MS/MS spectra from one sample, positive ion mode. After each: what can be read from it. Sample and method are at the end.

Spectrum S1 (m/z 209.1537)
(69.071 m/z, 0.21) <C5H9+ loss of C8H12O2>,(95.086 m/z, 0.20) <C7H11+ loss of C6H10O2>,(99.044 m/z, 0.38) <C5H7O2+ loss of C8H14>,(107.086 m/z, 0.30) <C8H11+ loss of C5H10O2>,(109.101 m/z, 0.47) <C8H13+ loss of C5H8O2>,(123.117 m/z, 0.62) <C9H15+ loss of C4H6O2>,(133.101 m/z, 0.47) <C10H13+ loss of C3H8O2>,(149.133 m/z, 0.24) <C11H17+ loss of C2H4O2>,(151.112 m/z, 0.39) <C10H15O+ loss of C3H6O>,(163.148 m/z, 0.24) <C12H19+ loss of CH2O2>,(167.143 m/z, 0.24) <C11H19O+ loss of C2H2O>,(173.133 m/z, 0.31) <C13H17+ loss of 2 H2O>,(191.143 m/z, 0.36) <C13H19O+ loss of H2O>,(209.154 m/z, 1.00) <C13H21O2+ (precursor)>
-> Composition C13H21O2+; not identified further. Retention 9.5 min.

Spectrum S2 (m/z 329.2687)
(67.055 m/z, 0.35) <C5H7+>,(69.071 m/z, 0.46) <C5H9+>,(81.070 m/z, 0.62) <C6H9+>,(83.086 m/z, 0.52) <C6H11+>,(95.086 m/z, 0.47) <C7H11+>,(97.102 m/z, 0.42) <C7H13+>,(107.086 m/z, 0.34) <C8H11+>,(121.101 m/z, 1.00) <C9H13+>,(123.117 m/z, 0.29) <C9H15+>,(135.117 m/z, 0.78) <C10H15+ loss of C9H22O4>,(149.133 m/z, 0.29) <C11H17+ loss of C8H20O4>,(219.211 m/z, 0.95) <C16H27+ loss of C3H10O4>,(237.221 m/z, 0.56) <C16H29O+ loss of C3H8O3>,(311.258 m/z, 0.36)
-> Composition C19H37O4+; not identified further. Likely class: Glycerolipids. Retention 9.5 min.

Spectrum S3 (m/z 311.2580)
(55.055 m/z, 0.19) <C4H7+>,(57.034 m/z, 0.19) <C3H5O+>,(57.071 m/z, 0.17) <C4H9+>,(67.055 m/z, 0.18) <C5H7+>,(69.071 m/z, 0.42) <C5H9+>,(81.070 m/z, 0.33) <C6H9+>,(83.086 m/z, 0.39) <C6H11+>,(93.070 m/z, 0.12) <C7H9+>,(95.086 m/z, 0.30) <C7H11+>,(97.102 m/z, 0.25) <C7H13+>,(109.101 m/z, 0.14) <C8H13+>,(121.101 m/z, 0.23) <C9H13+ loss of C10H22O3>,(135.117 m/z, 0.18) <C10H15+ loss of C9H20O3>,(311.258 m/z, 1.00) <C19H35O3+ (precursor)>
-> Composition C19H35O3+; not identified further. Likely class: Glycerolipids. Retention 9.5 min.

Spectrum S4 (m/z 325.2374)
(57.034 m/z, 0.21) <C3H5O+>,(67.055 m/z, 0.20) <C5H7+>,(81.070 m/z, 0.34) <C6H9+>,(85.102 m/z, 0.34) <C6H13+>,(95.086 m/z, 0.28) <C7H11+>,(109.102 m/z, 0.18) <C8H13+>,(113.096 m/z, 0.46) <C7H13O+>,(121.101 m/z, 0.21) <C9H13+>,(125.096 m/z, 0.22) <C8H13O+>,(141.127 m/z, 0.77) <C9H17O+ loss of C10H16O3>,(155.107 m/z, 1.00) <C9H15O2+ loss of C10H18O2>,(223.206 m/z, 0.49) <C15H27O+ loss of C4H6O3>,(251.201 m/z, 0.15) <C16H27O2+ loss of C3H6O2>,(325.237 m/z, 0.40) <C19H33O4+ (precursor)>
-> Composition C19H33O4+; not identified further. Retention 9.6 min.

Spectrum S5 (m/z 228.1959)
(55.055 m/z, 0.15) <C4H7+ loss of C9H19NO2>,(67.055 m/z, 0.29) <C5H7+ loss of C8H19NO2>,(69.071 m/z, 0.22) <C5H9+ loss of C8H17NO2>,(81.070 m/z, 0.46) <C6H9+ loss of C7H17NO2>,(83.086 m/z, 0.44) <C6H11+ loss of C7H15NO2>,(93.070 m/z, 0.12) <C7H9+ loss of C6H17NO2>,(95.086 m/z, 1.00) <C7H11+ loss of C6H15NO2>,(97.102 m/z, 0.30) <C7H13+ loss of C6H13NO2>,(109.102 m/z, 0.64) <C8H13+ loss of C5H13NO2>,(119.086 m/z, 0.14) <C9H11+ loss of C4H15NO2>,(133.101 m/z, 0.17) <C10H13+ loss of C3H13NO2>,(147.117 m/z, 0.11) <C11H15+ loss of C2H11NO2>,(175.148 m/z, 0.57) <C13H19+ loss of 2 H2O + NH3>,(193.159 m/z, 0.24) <C13H21O+ loss of H2O + NH3>
-> Composition C13H26NO2+; not identified further. Likely class: Fatty Acyls. Retention 9.6 min.

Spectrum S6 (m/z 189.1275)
(69.034 m/z, 0.03) <C4H5O+ loss of C9H12>,(105.070 m/z, 0.04) <C8H9+ loss of C5H8O>,(119.049 m/z, 0.14) <C8H7O+ loss of C5H10>,(119.086 m/z, 0.04) <C9H11+ loss of C4H6O>,(133.101 m/z, 0.05) <C10H13+ loss of C3H4O>,(143.086 m/z, 0.03) <C11H11+ loss of C2H6O>,(145.101 m/z, 0.09) <C11H13+ loss of C2H4O>,(147.081 m/z, 0.04) <C10H11O+ loss of C3H6>,(147.117 m/z, 0.04) <C11H15+ loss of C2H2O>,(156.094 m/z, 0.18) <C12H12+•>,(159.117 m/z, 0.12) <C12H15+ loss of CH2O>,(171.117 m/z, 0.57) <C13H15+ loss of H2O>,(174.104 m/z, 0.03),(189.127 m/z, 1.00) <C13H17O+ (precursor)>
-> Composition C13H17O+; not identified further. Retention 9.7 min.

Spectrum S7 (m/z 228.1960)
(55.055 m/z, 0.17) <C4H7+ loss of C9H19NO2>,(67.055 m/z, 0.31) <C5H7+ loss of C8H19NO2>,(69.071 m/z, 0.24) <C5H9+ loss of C8H17NO2>,(81.070 m/z, 0.44) <C6H9+ loss of C7H17NO2>,(83.086 m/z, 0.46) <C6H11+ loss of C7H15NO2>,(95.086 m/z, 1.00) <C7H11+ loss of C6H15NO2>,(97.102 m/z, 0.28) <C7H13+ loss of C6H13NO2>,(109.102 m/z, 0.59) <C8H13+ loss of C5H13NO2>,(111.081 m/z, 0.12) <C7H11O+ loss of C6H15NO>,(119.086 m/z, 0.16) <C9H11+ loss of C4H15NO2>,(133.101 m/z, 0.18) <C10H13+ loss of C3H13NO2>,(175.148 m/z, 0.60) <C13H19+ loss of 2 H2O + NH3>,(193.159 m/z, 0.24) <C13H21O+ loss of H2O + NH3>,(228.197 m/z, 0.12) <C13H26NO2+ (precursor)>
-> Composition C13H26NO2+; not identified further. Retention 9.7 min.

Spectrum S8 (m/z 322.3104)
(67.055 m/z, 0.01) <C5H7+>,(69.070 m/z, 0.03) <C5H9+>,(72.081 m/z, 0.02) <C4H10N+>,(81.070 m/z, 0.02) <C6H9+>,(83.086 m/z, 0.02) <C6H11+>,(86.097 m/z, 0.20) <C5H12N+>,(95.086 m/z, 0.03) <C7H11+>,(97.102 m/z, 0.02) <C7H13+>,(109.102 m/z, 0.02) <C8H13+>,(112.112 m/z, 0.02) <C7H14N+>,(196.206 m/z, 0.15) <C13H26N+ loss of C8H14O>,(210.222 m/z, 0.08) <C14H28N+ loss of C7H12O>,(222.222 m/z, 0.01) <C15H28N+ loss of C6H12O>,(322.310 m/z, 1.00) <C21H40NO+ (precursor)>
-> Tentative composition C21H40NO+. Retention 9.8 min.

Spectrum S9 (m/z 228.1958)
(55.055 m/z, 0.17) <C4H7+ loss of C9H19NO2>,(67.055 m/z, 0.27) <C5H7+ loss of C8H19NO2>,(69.071 m/z, 0.20) <C5H9+ loss of C8H17NO2>,(81.070 m/z, 0.43) <C6H9+ loss of C7H17NO2>,(83.086 m/z, 0.44) <C6H11+ loss of C7H15NO2>,(93.070 m/z, 0.11) <C7H9+ loss of C6H17NO2>,(95.086 m/z, 1.00) <C7H11+ loss of C6H15NO2>,(97.102 m/z, 0.30) <C7H13+ loss of C6H13NO2>,(109.102 m/z, 0.62) <C8H13+ loss of C5H13NO2>,(111.081 m/z, 0.11) <C7H11O+ loss of C6H15NO>,(119.086 m/z, 0.15) <C9H11+ loss of C4H15NO2>,(133.101 m/z, 0.19) <C10H13+ loss of C3H13NO2>,(175.148 m/z, 0.59) <C13H19+ loss of 2 H2O + NH3>,(193.159 m/z, 0.26) <C13H21O+ loss of H2O + NH3>
-> Composition C13H26NO2+; not identified further. Likely class: Fatty Acyls. Retention 9.9 min.

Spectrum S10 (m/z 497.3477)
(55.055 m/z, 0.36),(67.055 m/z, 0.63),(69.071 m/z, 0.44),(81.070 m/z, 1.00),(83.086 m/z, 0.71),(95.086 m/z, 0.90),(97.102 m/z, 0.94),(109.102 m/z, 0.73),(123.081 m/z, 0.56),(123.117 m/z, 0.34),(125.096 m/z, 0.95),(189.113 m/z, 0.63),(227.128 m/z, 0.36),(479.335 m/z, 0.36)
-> No annotation. Retention 10.0 min.

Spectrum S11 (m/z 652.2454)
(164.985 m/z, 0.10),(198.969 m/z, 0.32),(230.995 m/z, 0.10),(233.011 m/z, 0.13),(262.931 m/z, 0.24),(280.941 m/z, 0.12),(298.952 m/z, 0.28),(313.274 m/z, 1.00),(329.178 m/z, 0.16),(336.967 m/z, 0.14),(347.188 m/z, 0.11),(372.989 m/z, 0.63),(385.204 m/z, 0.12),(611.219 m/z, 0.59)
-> Unassigned. Retention 10.1 min.

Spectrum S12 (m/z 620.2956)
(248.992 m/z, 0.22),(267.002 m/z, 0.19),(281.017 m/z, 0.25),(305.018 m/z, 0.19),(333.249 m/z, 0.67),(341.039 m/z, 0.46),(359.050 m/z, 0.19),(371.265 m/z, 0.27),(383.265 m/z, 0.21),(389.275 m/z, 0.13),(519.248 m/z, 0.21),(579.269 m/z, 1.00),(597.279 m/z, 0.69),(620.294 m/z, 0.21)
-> Unknown. Retention 10.1 min.

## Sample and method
Source given for the study: environmental samples
Preparation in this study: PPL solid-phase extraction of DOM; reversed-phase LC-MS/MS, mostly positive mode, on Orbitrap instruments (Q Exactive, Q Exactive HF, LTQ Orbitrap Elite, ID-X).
Extract: PPL solid-phase extraction
Material: algae extract
Method: laboratory 7
Title: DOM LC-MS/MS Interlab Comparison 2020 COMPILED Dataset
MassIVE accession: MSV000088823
